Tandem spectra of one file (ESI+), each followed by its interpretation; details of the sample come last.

{"Spectrum": "F1", "SelectedIonMz": 377.3260, "Z": "1+", "productMz": [50.9906, 71.0860, 83.0858, 85.0648, 87.0081, 89.0598, 90.0632, 90.9768, 91.8879, 91.8904, 106.9509, 107.0707, 109.1015, 111.1171, 121.1019, 123.0808, 123.1175, 133.0863, 137.1326, 138.8811, 151.0968, 184.8898, 195.1233, 242.8479], "h": [48, 73, 91, 58, 51, 1000, 64, 254, 74, 95, 81, 126, 193, 72, 55, 113, 75, 513, 60, 60, 219, 286, 615, 77], "assignment": ["", "C5H11+", "C6H11+", "C5H9O+", "C3H3O3+", "", "", "", "", "", "", "C4H11O3+", "C8H13+", "C8H15+", "", "", "C9H15+", "", "C10H17+", "", "C6H15O4+", "", "C8H19O5+", ""]}
-> Likely formula C21H44O5 ([M+H]+, ion C21H45O5+). Likely class: Organooxygen compounds. Eluted at 6.3 min.
Structure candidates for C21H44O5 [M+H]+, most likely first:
  2-[2-[2-(2-tridecoxyethoxy)ethoxy]ethoxy]ethanol, CCCCCCCCCCCCCOCCOCCOCCOCCO (46%)
  2-[2-[2-[2-(11-methyldodecoxy)ethoxy]ethoxy]ethoxy]ethanol, CC(C)CCCCCCCCCCOCCOCCOCCOCCO (3%)
  something else (51%)

{"Spectrum": "F2", "SelectedIonMz": 269.2116, "Z": "1+", "productMz": [55.0548, 67.0546, 69.0703, 81.0702, 83.0857, 85.0650, 93.0700, 95.0856, 97.0649, 97.1014, 99.0442, 99.0805, 101.0598, 107.0857, 109.1014, 111.0806, 113.0599, 115.0756, 119.0858, 121.1014, 123.0807, 123.1170, 125.0963, 133.1015, 135.1172, 137.0965, 147.1172, 149.1327, 151.1119, 165.1640, 175.1487, 189.1644, 205.1953, 235.1695, 251.2008, 269.2113], "h": [140, 142, 325, 177, 429, 173, 228, 628, 326, 127, 121, 172, 189, 346, 1000, 253, 274, 113, 170, 316, 361, 268, 203, 123, 334, 237, 130, 299, 118, 138, 160, 192, 117, 209, 184, 113], "assignment": ["C4H7+", "C5H7+", "C5H9+", "C6H9+", "C6H11+", "C5H9O+", "C7H9+", "C7H11+", "C6H9O+", "C7H13+", "C5H7O2+", "C6H11O+", "C5H9O2+", "C8H11+", "C8H13+", "C7H11O+", "C6H9O2+", "C6H11O2+", "C9H11+", "", "", "C9H15+", "C8H13O+", "C10H13+", "C10H15+", "", "C11H15+", "C11H17+", "C10H15O+", "C12H21+", "C13H19+ (loss of C3H10O3)", "C14H21+ (loss of C2H8O3)", "C15H25+ (loss of CH2O2 + H2O)", "C15H23O2+ (loss of CH6O)", "C16H27O2+ (loss of H2O)", "C16H29O3+ precursor"]}
-> Composition C16H29O3+; not identified further. Eluted at 4.3 min.

{"Spectrum": "F3", "SelectedIonMz": 114.1027, "Z": "1+", "productMz": [54.0344, 55.0548, 56.0500, 58.0656, 59.0371, 59.0609, 60.0449, 67.0295, 68.0499, 69.0451, 69.0702, 70.0655, 71.0607, 71.0688, 72.0447, 72.0811, 73.0400, 73.0763, 74.0603, 75.0106, 79.0544, 80.0496, 82.0653, 83.0605, 84.0639, 84.0809, 85.0761, 86.0601, 87.0555, 95.0604, 96.0808, 97.0761, 98.0600, 98.0794, 98.0966, 114.1028], "h": [64, 75, 270, 196, 72, 85, 52, 184, 46, 27, 51, 691, 135, 37, 37, 437, 43, 255, 41, 26, 33, 58, 47, 398, 53, 31, 38, 20, 19, 37, 386, 1000, 56, 40, 81, 753], "assignment": ["C3H4N+ (loss of C2H8N2)", "C4H7+ (loss of CH5N3)", "C3H6N+ (loss of C2H6N2)", "C3H8N+ (loss of C2H4N2)", "", "C2H7N2+ (loss of C3H5N)", "", "", "C4H6N+ (loss of CH6N2)", "", "", "C4H8N+ (loss of CH4N2)", "C3H7N2+ (loss of C2H5N)", "", "", "C4H10N+ (loss of CH2N2)", "", "C3H9N2+ (loss of C2H3N)", "", "", "", "", "", "C4H7N2+ (loss of CH5N)", "", "", "", "", "", "", "", "C5H9N2+ (loss of NH3)", "", "", "", "C5H12N3+ precursor"]}
-> Composition C5H12N3+; not identified further. Eluted at 8.0 min.

{"Spectrum": "F4", "SelectedIonMz": 344.2069, "Z": "1+", "productMz": [57.0340, 69.0702, 81.0701, 83.0857, 93.0700, 95.0492, 95.0856, 97.0649, 99.0442, 99.0805, 101.0598, 107.0857, 109.0650, 109.1014, 111.0443, 111.0806, 113.0599, 115.0756, 119.0858, 121.1014, 123.0807, 123.1171, 125.0965, 127.0757, 133.1016, 135.1171, 137.0966, 139.0758, 151.0756, 169.0861, 209.1175, 235.1329, 240.2322, 263.2005, 291.1957, 327.2170], "h": [171, 173, 248, 174, 172, 194, 323, 844, 767, 238, 228, 328, 594, 400, 204, 561, 625, 199, 234, 361, 1000, 242, 298, 193, 171, 285, 257, 262, 185, 287, 173, 173, 203, 171, 386, 203], "assignment": ["C3H5O+", "C5H9+", "C6H9+", "C6H11+", "C7H9+", "C6H7O+", "C7H11+", "C6H9O+", "C5H7O2+", "C6H11O+", "C5H9O2+", "C8H11+", "C7H9O+", "C8H13+", "C6H7O2+", "C7H11O+", "C6H9O2+", "C6H11O2+", "C9H11+", "", "", "C9H15+", "C8H13O+", "C7H11O2+", "C10H13+", "C10H15+", "", "C8H11O2+", "C9H11O2+", "C9H13O3+", "C12H17O3+", "C14H19O3+", "", "", "", ""]}
-> Tentative composition C17H30NO6+. Eluted at 4.2 min.

{"Spectrum": "F5", "SelectedIonMz": 402.2853, "Z": "1+", "productMz": [55.0548, 57.0340, 59.0497, 67.0546, 69.0703, 81.0702, 83.0858, 85.0650, 93.0700, 95.0856, 97.0649, 99.0442, 99.0805, 101.0599, 107.0857, 109.0651, 109.1014, 111.0807, 113.0599, 115.0755, 119.0859, 121.1014, 123.0808, 123.1171, 125.0965, 127.0757, 133.1017, 135.1173, 137.0966, 141.0914, 143.1071, 149.1328, 151.1485, 153.0914, 157.0859, 165.1642], "h": [249, 193, 154, 152, 458, 264, 376, 151, 154, 553, 1000, 932, 292, 383, 261, 186, 598, 378, 450, 276, 116, 374, 685, 485, 246, 188, 173, 152, 292, 239, 124, 161, 149, 120, 163, 117], "assignment": ["C4H7+", "C3H5O+", "C3H7O+", "C5H7+", "C5H9+", "C6H9+", "C6H11+", "C5H9O+", "C7H9+", "C7H11+", "C6H9O+", "C5H7O2+", "C6H11O+", "C5H9O2+", "C8H11+", "C7H9O+", "C8H13+", "C7H11O+", "C6H9O2+", "C6H11O2+", "C9H11+", "", "", "C9H15+", "C8H13O+", "C7H11O2+", "C10H13+", "C10H15+", "", "C8H13O2+", "C8H15O2+", "C11H17+", "C11H19+", "C9H13O2+", "C8H13O3+", "C12H21+"]}
-> Likely formula C21H36O6 ([M+NH4]+, ion C21H40NO6+). Eluted at 4.8 min.

{"Spectrum": "F6", "SelectedIonMz": 299.2584, "Z": "1+", "productMz": [55.0548, 57.0704, 67.0546, 69.0703, 71.0859, 80.9480, 81.0701, 82.9450, 83.0857, 85.1013, 89.0598, 91.8899, 95.0856, 96.9218, 97.0650, 97.1013, 107.0856, 109.1014, 111.1169, 119.0858, 121.1014, 123.0807, 123.1171, 124.1205, 127.0759, 133.0863, 135.1173, 137.0966, 137.1329, 149.1328, 151.1485, 153.1276, 155.1071, 245.2267, 265.2159, 283.1744], "h": [132, 244, 130, 817, 110, 92, 211, 120, 405, 85, 282, 156, 509, 147, 133, 332, 112, 891, 357, 94, 217, 87, 1000, 130, 87, 159, 122, 104, 272, 178, 223, 86, 141, 89, 106, 125], "assignment": ["C4H7+", "C4H9+", "C5H7+", "C5H9+", "C5H11+", "", "C6H9+", "", "C6H11+", "C6H13+", "", "", "C7H11+", "", "C6H9O+", "C7H13+", "C8H11+", "C8H13+", "C8H15+", "", "", "", "C9H15+", "", "C7H11O2+", "", "C10H15+", "", "C10H17+", "C11H17+", "C11H19+", "C10H17O+", "C9H15O2+", "", "", ""]}
-> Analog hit: FA 16:1 | [M+H]+ | delta +44.0262 | +C2H4O. That gives C18H34O3 ([M+H]+). Treat the relationship as a lead only. Eluted at 5.6 min.

{"Spectrum": "F7", "SelectedIonMz": 311.1854, "Z": "1+", "productMz": [57.0704, 67.0546, 69.0703, 83.0857, 85.0286, 85.0649, 93.0700, 95.0856, 97.0649, 99.0442, 99.0806, 101.0599, 107.0857, 109.0650, 109.1014, 111.0806, 113.0599, 115.0757, 119.0858, 121.1015, 123.0807, 123.1171, 125.0964, 133.1016, 135.1172, 137.0965, 139.1123, 147.1173, 149.1328, 159.1171, 177.1276, 179.1072, 209.1177, 237.1125, 293.2116, 311.1832], "h": [196, 194, 226, 202, 192, 153, 255, 677, 502, 477, 174, 133, 365, 134, 972, 291, 322, 126, 240, 404, 1000, 309, 254, 199, 141, 463, 141, 155, 438, 139, 147, 137, 776, 651, 150, 258], "assignment": ["C4H9+", "C5H7+", "C5H9+", "C6H11+", "C4H5O2+", "C5H9O+", "C7H9+", "C7H11+", "C6H9O+", "C5H7O2+", "C6H11O+", "C5H9O2+", "C8H11+", "C7H9O+", "C8H13+", "C7H11O+", "C6H9O2+", "C6H11O2+", "C9H11+", "", "", "C9H15+", "C8H13O+", "C10H13+", "C10H15+", "", "C9H15O+", "C11H15+", "C11H17+", "C12H15+", "C12H17O+", "C11H15O2+", "C12H17O3+", "C13H17O4+ (loss of C4H10O)", "", "C17H27O5+ precursor"]}
-> Tentative composition C17H27O5+. Eluted at 4.5 min.

{"Spectrum": "F8", "SelectedIonMz": 339.2900, "Z": "1+", "productMz": [55.0548, 57.0704, 67.0547, 69.0702, 81.0701, 83.0857, 85.0650, 90.9767, 93.0700, 95.0856, 97.1013, 107.0856, 109.1014, 110.1049, 111.0808, 111.1171, 113.0599, 121.1015, 123.1171, 125.0963, 127.1122, 135.1173, 137.0965, 137.1330, 139.1122, 149.1327, 151.1484, 155.1070, 163.1482, 177.1642, 179.1433, 191.1799, 303.2689, 321.2793, 322.2827, 339.2891], "h": [70, 105, 71, 418, 188, 265, 81, 98, 68, 562, 251, 156, 1000, 107, 179, 159, 108, 325, 487, 73, 78, 174, 329, 191, 106, 299, 421, 87, 222, 77, 125, 161, 106, 594, 172, 82], "assignment": ["C4H7+", "C4H9+", "C5H7+", "C5H9+", "C6H9+", "C6H11+", "C5H9O+", "", "C7H9+", "C7H11+", "C7H13+", "C8H11+", "C8H13+", "", "C7H11O+", "C8H15+", "", "", "C9H15+", "C8H13O+", "C8H15O+", "C10H15+", "", "C10H17+", "C9H15O+", "C11H17+", "C11H19+", "C9H15O2+", "C12H19+", "C13H21+", "C12H19O+", "C14H23+", "C21H35O+ (loss of 2 H2O)", "C21H37O2+ (loss of H2O)", "", "C21H39O3+ precursor"]}
-> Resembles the [M+H]+ spectrum of FA 18:1 (m/z 283.2632); the precursor differs by +C3H4O. That gives C21H38O3 ([M+H]+). The link is tentative. Eluted at 6.0 min.

{"Spectrum": "F9", "SelectedIonMz": 432.2956, "Z": "1+", "productMz": [55.0548, 57.0340, 59.0496, 67.0546, 69.0702, 74.0967, 81.0701, 83.0493, 83.0857, 85.0285, 93.0700, 95.0856, 97.0649, 99.0442, 99.0806, 101.0598, 105.0701, 107.0857, 109.0650, 109.1014, 111.0442, 111.0806, 113.0599, 115.0756, 121.0650, 121.1014, 123.0807, 123.1170, 125.0964, 127.0757, 137.0964, 139.0758, 139.1122, 141.0917, 157.0861, 169.0861], "h": [170, 192, 161, 128, 170, 318, 170, 154, 109, 140, 134, 338, 1000, 931, 223, 402, 690, 174, 244, 218, 117, 350, 480, 354, 194, 273, 728, 195, 125, 135, 269, 111, 119, 151, 242, 131], "assignment": ["C4H7+", "C3H5O+", "C3H7O+", "C5H7+", "C5H9+", "", "C6H9+", "C5H7O+", "C6H11+", "C4H5O2+", "C7H9+", "C7H11+", "C6H9O+", "C5H7O2+", "C6H11O+", "C5H9O2+", "C8H9+", "C8H11+", "C7H9O+", "C8H13+", "C6H7O2+", "C7H11O+", "C6H9O2+", "C6H11O2+", "C8H9O+", "", "", "C9H15+", "C8H13O+", "C7H11O2+", "", "C8H11O2+", "C9H15O+", "C8H13O2+", "C8H13O3+", "C9H13O3+"]}
-> Composition C22H42NO7+; not identified further. Eluted at 4.4 min.

{"Spectrum": "F10", "SelectedIonMz": 341.2691, "Z": "1+", "productMz": [55.0548, 69.0702, 80.9481, 81.0701, 83.0857, 85.0649, 87.0442, 90.9768, 91.8887, 95.0856, 97.0649, 97.1012, 99.0805, 107.0855, 109.1014, 111.0807, 113.0599, 119.0858, 121.1015, 123.0807, 123.1171, 124.0840, 125.0965, 135.1172, 137.0964, 137.1330, 139.1123, 147.1169, 149.1327, 151.1482, 163.1483, 169.0864, 191.1798, 295.2628, 305.2479, 323.2578], "h": [107, 255, 267, 184, 214, 145, 116, 363, 127, 455, 169, 100, 109, 140, 1000, 129, 198, 193, 317, 897, 418, 124, 212, 191, 152, 272, 110, 107, 182, 318, 277, 101, 94, 134, 189, 119], "assignment": ["C4H7+", "C5H9+", "", "C6H9+", "C6H11+", "C5H9O+", "C4H7O2+", "", "", "C7H11+", "C6H9O+", "C7H13+", "C6H11O+", "C8H11+", "C8H13+", "C7H11O+", "C6H9O2+", "C9H11+", "", "", "C9H15+", "", "C8H13O+", "C10H15+", "", "C10H17+", "C9H15O+", "C11H15+", "C11H17+", "C11H19+", "C12H19+", "C9H13O3+", "C14H23+", "C19H35O2+ (loss of CH2O2)", "C20H33O2+ (loss of 2 H2O)", "C20H35O3+ (loss of H2O)"]}
-> Likely formula C20H36O4 ([M+H]+, ion C20H37O4+). Eluted at 5.2 min.

{"Spectrum": "F11", "SelectedIonMz": 444.3322, "Z": "1+", "productMz": [55.0548, 57.0341, 59.0497, 67.0547, 69.0340, 69.0704, 81.0702, 83.0859, 85.0650, 95.0857, 97.0649, 99.0442, 99.0805, 101.0601, 107.0859, 109.1014, 111.0808, 113.0599, 115.0757, 119.0859, 121.1014, 123.0808, 123.1172, 125.0966, 127.0761, 133.1015, 135.1173, 137.0964, 137.1330, 139.0761, 141.0917, 149.1331, 151.1484, 161.1327, 195.1393, 331.1308], "h": [186, 144, 163, 172, 133, 219, 236, 218, 147, 543, 1000, 774, 411, 276, 289, 629, 281, 514, 196, 146, 711, 869, 865, 190, 194, 134, 230, 356, 197, 165, 174, 267, 145, 143, 152, 213], "assignment": ["C4H7+", "C3H5O+", "C3H7O+", "C5H7+", "C4H5O+", "C5H9+", "C6H9+", "C6H11+", "C5H9O+", "C7H11+", "C6H9O+", "C5H7O2+", "C6H11O+", "C5H9O2+", "C8H11+", "C8H13+", "C7H11O+", "C6H9O2+", "C6H11O2+", "C9H11+", "", "", "C9H15+", "C8H13O+", "C7H11O2+", "C10H13+", "C10H15+", "", "C10H17+", "C8H11O2+", "C8H13O2+", "C11H17+", "C11H19+", "C12H17+", "", ""]}
-> Likely formula C24H42O6 ([M+NH4]+, ion C24H46NO6+). Eluted at 5.1 min.

{"Spectrum": "F12", "SelectedIonMz": 297.2061, "Z": "1+", "productMz": [69.0702, 81.0701, 83.0857, 87.0442, 95.0856, 97.0650, 99.0442, 99.0807, 107.0858, 109.0650, 109.1014, 111.0807, 113.0598, 119.0858, 121.1015, 123.0808, 123.1171, 125.0964, 127.1121, 133.1016, 135.1172, 137.0964, 139.1122, 145.1016, 149.1330, 159.1170, 161.1326, 163.1118, 173.1328, 175.1485, 185.1330, 203.1435, 215.1795, 233.1901, 261.1849, 279.1956], "h": [365, 353, 303, 224, 621, 454, 320, 216, 451, 209, 828, 200, 268, 352, 616, 1000, 420, 462, 253, 221, 533, 275, 222, 341, 280, 303, 412, 202, 233, 782, 245, 373, 244, 241, 306, 453], "assignment": ["C5H9+", "C6H9+", "C6H11+", "C4H7O2+", "C7H11+", "C6H9O+", "C5H7O2+", "C6H11O+", "C8H11+", "C7H9O+", "C8H13+", "C7H11O+", "C6H9O2+", "C9H11+", "", "", "C9H15+", "C8H13O+", "C8H15O+", "C10H13+", "C10H15+", "", "C9H15O+", "C11H13+", "C11H17+", "C12H15+", "C12H17+", "C11H15O+", "", "C13H19+", "C14H17+", "C14H19O+ (loss of C3H10O3)", "C16H23+ (loss of CH6O4)", "C16H25O+ (loss of CH2O2 + H2O)", "C17H25O2+ (loss of 2 H2O)", "C17H27O3+ (loss of H2O)"]}
-> Composition C17H29O4+; not identified further. Eluted at 4.3 min.

{"Spectrum": "F13", "SelectedIonMz": 314.2326, "Z": "1+", "productMz": [69.0702, 81.0701, 83.0857, 93.0700, 95.0857, 97.0649, 99.0442, 99.0806, 101.0599, 107.0857, 109.0650, 109.1014, 111.0806, 113.0599, 119.0859, 121.1015, 123.0807, 123.1172, 125.0965, 133.1015, 135.1172, 137.0965, 145.1015, 149.1327, 161.1327, 173.1328, 175.1486, 203.1432, 215.1797, 233.1903, 237.1849, 251.2009, 261.1853, 263.2008, 279.1958, 297.2062], "h": [312, 286, 339, 272, 508, 640, 547, 439, 283, 384, 277, 1000, 254, 359, 376, 473, 889, 485, 452, 276, 588, 310, 259, 302, 350, 291, 866, 241, 350, 387, 255, 419, 321, 690, 959, 528], "assignment": ["C5H9+", "C6H9+", "C6H11+", "C7H9+", "C7H11+", "C6H9O+", "C5H7O2+", "C6H11O+", "C5H9O2+", "C8H11+", "C7H9O+", "C8H13+", "C7H11O+", "C6H9O2+", "C9H11+", "", "", "C9H15+", "C8H13O+", "C10H13+", "C10H15+", "", "C11H13+", "C11H17+", "C12H17+", "", "", "C14H19O+", "C16H23+ (loss of CH9NO4)", "C16H25O+ (loss of CH7NO3)", "C15H25O2+ (loss of C2H7NO2)", "C16H27O2+ (loss of CH5NO2)", "C17H25O2+ (loss of 2 H2O + NH3)", "", "C17H27O3+ (loss of H2O + NH3)", "C17H29O4+ (loss of NH3)"]}
-> Likely formula C17H28O4 ([M+NH4]+, ion C17H32NO4+). Eluted at 4.3 min.
Structure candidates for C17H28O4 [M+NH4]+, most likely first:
  10-Deoxymethynolide, CCC1OC(=O)C(C)C(O)C(C)CC(C)C(=O)C=CC1C (10%)
  something else (90%)

{"Spectrum": "F14", "SelectedIonMz": 283.2267, "Z": "1+", "productMz": [55.0547, 59.0496, 69.0702, 71.0859, 73.0288, 80.9481, 81.0702, 83.0857, 85.0650, 89.0598, 90.9768, 95.0856, 97.0649, 97.1014, 101.0600, 107.0857, 109.1014, 111.0805, 119.0858, 121.1015, 123.0808, 123.1172, 125.0964, 133.0863, 133.1016, 135.1173, 137.0964, 137.1331, 149.1329, 151.1482, 163.1482, 165.1643, 189.1641, 205.1955, 265.2166, 267.1957], "h": [127, 113, 574, 119, 110, 522, 178, 431, 151, 271, 107, 751, 224, 137, 396, 357, 1000, 175, 193, 394, 253, 514, 152, 131, 119, 248, 139, 148, 434, 168, 137, 145, 146, 121, 220, 127], "assignment": ["C4H7+", "C3H7O+", "C5H9+", "C5H11+", "C3H5O2+", "", "C6H9+", "C6H11+", "C5H9O+", "", "", "C7H11+", "C6H9O+", "C7H13+", "C5H9O2+", "C8H11+", "C8H13+", "C7H11O+", "C9H11+", "", "", "C9H15+", "C8H13O+", "", "C10H13+", "C10H15+", "", "C10H17+", "C11H17+", "C11H19+", "C12H19+", "C12H21+", "C14H21+ (loss of C3H10O3)", "C15H25+ (loss of C2H6O3)", "C17H29O2+ (loss of H2O)", "C16H27O3+ (loss of CH4)"]}
-> Likely formula C17H30O3 ([M+H]+, ion C17H31O3+). Eluted at 5.0 min.

{"Spectrum": "F15", "SelectedIonMz": 341.2322, "Z": "1+", "productMz": [69.0702, 80.9481, 83.0858, 90.9766, 93.0700, 95.0857, 97.0649, 99.0442, 99.0805, 101.0599, 107.0858, 109.0650, 109.1014, 111.0443, 111.0807, 113.0599, 115.0756, 119.0858, 121.1015, 123.0807, 123.1171, 125.0963, 135.1173, 137.0965, 139.0758, 139.1124, 149.1328, 151.1122, 151.1484, 155.1069, 161.1328, 177.1280, 277.2165, 287.2002, 295.2267, 305.2115], "h": [527, 239, 306, 308, 247, 623, 756, 356, 377, 329, 448, 269, 938, 444, 520, 457, 265, 259, 841, 1000, 556, 345, 297, 863, 234, 239, 428, 340, 322, 362, 255, 426, 318, 408, 294, 306], "assignment": ["C5H9+", "", "C6H11+", "", "C7H9+", "C7H11+", "C6H9O+", "C5H7O2+", "C6H11O+", "C5H9O2+", "C8H11+", "C7H9O+", "C8H13+", "C6H7O2+", "C7H11O+", "C6H9O2+", "C6H11O2+", "C9H11+", "", "", "C9H15+", "C8H13O+", "C10H15+", "", "C8H11O2+", "C9H15O+", "C11H17+", "C10H15O+", "C11H19+", "C9H15O2+", "C12H17+", "C12H17O+", "C18H29O2+ (loss of CH2O2 + H2O)", "C19H27O2+ (loss of 3 H2O)", "C18H31O3+ (loss of CH2O2)", "C19H29O3+ (loss of 2 H2O)"]}
-> Composition C19H33O5+; not identified further. Eluted at 4.5 min.

{"Spectrum": "F16", "SelectedIonMz": 360.3631, "Z": "1+", "productMz": [55.0547, 57.0340, 57.0703, 58.0656, 67.0547, 69.0703, 71.0859, 81.0701, 83.0494, 83.0858, 85.0650, 91.0543, 91.8886, 95.0857, 97.0649, 97.1014, 101.0598, 102.0788, 107.0856, 109.1015, 115.0757, 119.0859, 123.0808, 123.1171, 125.0965, 137.1329, 143.1074, 149.1326, 163.0756, 164.0791, 215.9013, 221.8197, 223.0484, 268.3000, 269.3037, 360.3630], "h": [73, 53, 43, 230, 76, 129, 44, 92, 34, 85, 50, 539, 57, 148, 57, 62, 55, 36, 59, 306, 104, 181, 48, 122, 35, 83, 40, 50, 96, 40, 37, 35, 33, 365, 82, 1000], "assignment": ["C4H7+", "", "C4H9+", "C3H8N+", "C5H7+", "C5H9+", "C5H11+", "C6H9+", "", "C6H11+", "", "C7H7+", "", "C7H11+", "", "C7H13+", "", "", "C8H11+", "C8H13+", "", "C9H11+", "", "C9H15+", "", "C10H17+", "", "C11H17+", "", "", "", "", "", "C18H38N+ (loss of C7H8)", "", "C25H46N+ precursor"]}
-> [M]+ of C25H46N: Cetalkonium, CCCCCCCCCCCCCCCC[N+](C)(C)Cc1ccccc1, or an isomer much like it. Likely class: Benzene and substituted derivatives. Eluted at 5.9 min.
Structure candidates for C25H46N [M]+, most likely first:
  Cetalkonium, CCCCCCCCCCCCCCCC[N+](C)(C)Cc1ccccc1 (100%)
  something else (0%)

{"Spectrum": "F17", "SelectedIonMz": 325.2378, "Z": "1+", "productMz": [55.0548, 69.0702, 81.0701, 83.0857, 95.0856, 97.0650, 97.1014, 99.0441, 101.0599, 107.0857, 109.0651, 109.1014, 111.0443, 111.0807, 111.1171, 113.0600, 115.0757, 119.0859, 121.1015, 123.0808, 123.1171, 125.0964, 127.0756, 133.1016, 135.1172, 137.0964, 139.1122, 143.1070, 149.0966, 149.1329, 151.1484, 153.0914, 163.1117, 167.0691, 167.1067, 279.2327], "h": [235, 898, 226, 372, 489, 748, 499, 293, 200, 423, 281, 1000, 493, 494, 177, 513, 198, 246, 905, 915, 620, 565, 192, 243, 264, 449, 275, 181, 222, 423, 263, 227, 215, 186, 205, 469], "assignment": ["C4H7+", "C5H9+", "C6H9+", "C6H11+", "C7H11+", "C6H9O+", "C7H13+", "C5H7O2+", "C5H9O2+", "C8H11+", "C7H9O+", "C8H13+", "C6H7O2+", "C7H11O+", "C8H15+", "C6H9O2+", "C6H11O2+", "C9H11+", "", "", "C9H15+", "C8H13O+", "C7H11O2+", "C10H13+", "C10H15+", "", "C9H15O+", "C8H15O2+", "C10H13O+", "C11H17+", "C11H19+", "C9H13O2+", "C11H15O+", "", "C10H15O2+", "C18H31O2+ (loss of CH2O2)"]}
-> Composition C19H33O4+; not identified further. Eluted at 4.7 min.

{"Spectrum": "F18", "SelectedIonMz": 446.2751, "Z": "1+", "productMz": [55.0548, 57.0340, 59.0497, 67.0546, 69.0703, 71.0495, 74.0967, 79.0544, 81.0701, 83.0856, 85.0649, 93.0700, 95.0856, 97.0649, 99.0442, 99.0806, 101.0598, 107.0858, 109.0650, 109.1013, 111.0806, 113.0599, 115.0757, 121.1015, 123.0807, 123.1171, 125.0965, 127.0756, 135.1172, 137.0964, 139.0758, 141.0915, 153.0916, 157.0862, 169.0860, 181.1227], "h": [147, 248, 127, 172, 204, 110, 256, 120, 182, 231, 124, 123, 409, 898, 1000, 210, 333, 218, 293, 276, 302, 514, 165, 395, 675, 205, 193, 112, 202, 269, 122, 121, 102, 161, 124, 101], "assignment": ["C4H7+", "C3H5O+", "C3H7O+", "C5H7+", "C5H9+", "C4H7O+", "", "C6H7+", "C6H9+", "C6H11+", "C5H9O+", "C7H9+", "C7H11+", "C6H9O+", "C5H7O2+", "C6H11O+", "C5H9O2+", "C8H11+", "C7H9O+", "C8H13+", "C7H11O+", "C6H9O2+", "C6H11O2+", "", "", "C9H15+", "C8H13O+", "C7H11O2+", "C10H15+", "", "C8H11O2+", "C8H13O2+", "C9H13O2+", "C8H13O3+", "C9H13O3+", "C11H17O2+"]}
-> Composition C22H40NO8+; not identified further. Eluted at 4.7 min.

{"Spectrum": "F19", "SelectedIonMz": 385.2951, "Z": "1+", "productMz": [55.0547, 57.0704, 67.0546, 69.0703, 71.0859, 81.0701, 83.0857, 95.0856, 97.0649, 97.1012, 99.0442, 107.0856, 109.1014, 111.0443, 111.0807, 111.1170, 113.0599, 119.0859, 121.1014, 123.0808, 123.1170, 125.0966, 127.0756, 135.1172, 137.0966, 137.1328, 149.1328, 151.1485, 153.0914, 161.1327, 163.1484, 171.1016, 177.1276, 177.1639, 191.1800, 321.2792], "h": [167, 130, 137, 490, 141, 171, 280, 510, 268, 273, 145, 222, 1000, 254, 147, 218, 242, 170, 221, 306, 710, 256, 140, 256, 132, 200, 308, 204, 113, 155, 171, 112, 113, 147, 155, 167], "assignment": ["C4H7+", "C4H9+", "C5H7+", "C5H9+", "C5H11+", "C6H9+", "C6H11+", "C7H11+", "C6H9O+", "C7H13+", "C5H7O2+", "C8H11+", "C8H13+", "C6H7O2+", "C7H11O+", "C8H15+", "C6H9O2+", "C9H11+", "", "", "C9H15+", "C8H13O+", "C7H11O2+", "C10H15+", "", "C10H17+", "C11H17+", "C11H19+", "C9H13O2+", "C12H17+", "C12H19+", "C9H15O3+", "C12H17O+", "C13H21+", "C14H23+", "C21H37O2+ (loss of CH2O2 + H2O)"]}
-> Likely formula C22H40O5 ([M+H]+, ion C22H41O5+). Eluted at 5.4 min.

{"Spectrum": "F20", "SelectedIonMz": 442.3531, "Z": "1+", "productMz": [57.0704, 69.0703, 74.0968, 81.0701, 83.0857, 90.9767, 95.0857, 97.0647, 97.1013, 99.0806, 107.0857, 109.1015, 111.1171, 113.0600, 121.1015, 123.0807, 123.1171, 135.1172, 137.0967, 137.1328, 149.1330, 151.1485, 155.1069, 158.9642, 161.1328, 163.1482, 165.1276, 179.1434, 191.1804, 226.9523, 319.3002, 361.3097, 389.3055, 390.3094, 407.3167, 425.3262], "h": [99, 456, 112, 115, 309, 701, 471, 101, 255, 148, 121, 1000, 199, 240, 285, 178, 493, 218, 464, 139, 175, 280, 235, 179, 154, 165, 105, 114, 125, 111, 122, 132, 286, 120, 179, 111], "assignment": ["C4H9+", "C5H9+", "", "C6H9+", "C6H11+", "", "C7H11+", "C6H9O+", "C7H13+", "C6H11O+", "C8H11+", "C8H13+", "C8H15+", "C6H9O2+", "", "", "C9H15+", "C10H15+", "", "C10H17+", "C11H17+", "C11H19+", "C9H15O2+", "", "C12H17+", "C12H19+", "C11H17O+", "C12H19O+", "C14H23+", "", "C22H39O+", "C24H41O2+ (loss of CH7NO3)", "C25H41O3+ (loss of 2 H2O + NH3)", "", "C25H43O4+ (loss of H2O + NH3)", "C25H45O5+ (loss of NH3)"]}
-> Likely formula C25H44O5 ([M+NH4]+, ion C25H48NO5+). Eluted at 5.9 min.

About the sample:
Sample origin: Mus musculus
Acquired on: Q Exactive
Material: feces
Dataset: Mono-Colonized GF Reporter Mice
